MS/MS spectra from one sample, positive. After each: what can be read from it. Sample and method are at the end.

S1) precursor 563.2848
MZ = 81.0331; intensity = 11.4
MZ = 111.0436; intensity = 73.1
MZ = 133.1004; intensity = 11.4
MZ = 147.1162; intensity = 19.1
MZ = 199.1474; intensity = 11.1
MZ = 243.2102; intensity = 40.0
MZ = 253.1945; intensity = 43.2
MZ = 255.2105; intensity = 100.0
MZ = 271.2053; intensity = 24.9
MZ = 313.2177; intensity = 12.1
Best ion formula, uncertain: C30H43O10+. Estimated probability 0.65. Eluted at 747 s.
Annotated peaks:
- 271.2053 C19H27O+
- 255.2105 C19H27+
- 253.1945 C19H25+
- 243.2102 C18H27+
- 199.1474 C15H19+
- 147.1162 C11H15+
- 133.1004 C10H13+
- 111.0436 C6H7O2+
- 81.0331 C5H5O+

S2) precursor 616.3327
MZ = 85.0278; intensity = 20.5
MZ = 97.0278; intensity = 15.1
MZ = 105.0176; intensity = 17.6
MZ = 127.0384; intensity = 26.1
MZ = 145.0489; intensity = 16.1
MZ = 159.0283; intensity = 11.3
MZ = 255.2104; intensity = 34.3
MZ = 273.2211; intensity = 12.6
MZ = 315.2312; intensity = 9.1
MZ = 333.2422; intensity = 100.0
Ion C30H50NO12+, likely [M+NH4]+ of C30H46O12; structure open. Likely class: Prenol lipids. Estimated probability 0.99. Eluted at 748 s.
Annotated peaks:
- 333.2422 C21H33O3+
- 315.2312 C21H31O2+
- 273.2211 C19H29O+
- 255.2104 C19H27+
- 159.0283 C6H7O5+
- 145.0489 C6H9O4+
- 127.0384 C6H7O3+
- 105.0176 C3H5O4+
- 97.0278 C5H5O2+
- 85.0278 C4H5O2+

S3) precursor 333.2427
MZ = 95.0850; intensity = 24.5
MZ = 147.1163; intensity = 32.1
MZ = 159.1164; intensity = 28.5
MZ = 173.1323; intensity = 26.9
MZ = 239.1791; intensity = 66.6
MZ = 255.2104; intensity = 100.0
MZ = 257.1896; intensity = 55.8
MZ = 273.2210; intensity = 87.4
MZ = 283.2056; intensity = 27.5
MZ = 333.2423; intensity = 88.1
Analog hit: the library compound | COC(=O)C1(C)CCCC2(C)C3CCC4CC3(CCC12)CC4C(=O)O | [M+H]+ | delta -15.9949 | -O. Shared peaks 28, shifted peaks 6. Likely C21H32O3, observed as [M+H]+. The link is tentative. Possibly an in-source product of S2. Eluted at 748 s.
Annotated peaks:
- 333.2423 C21H33O3+ precursor
- 283.2056 C20H27O+
- 273.2210 C19H29O+
- 257.1896 C18H25O+
- 255.2104 C19H27+
- 239.1791 C18H23+
- 173.1323 C13H17+
- 159.1164 C12H15+
- 147.1163 C11H15+
- 95.0850 C7H11+

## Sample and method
Source: Sorghum bicolor
MS platform: Orbitrap Fusion
Strain: accession PI29
Material: root
Method: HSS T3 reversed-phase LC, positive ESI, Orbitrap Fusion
Project: Sorghum Root Metabolomics
Tags: Sorghum, root, plant
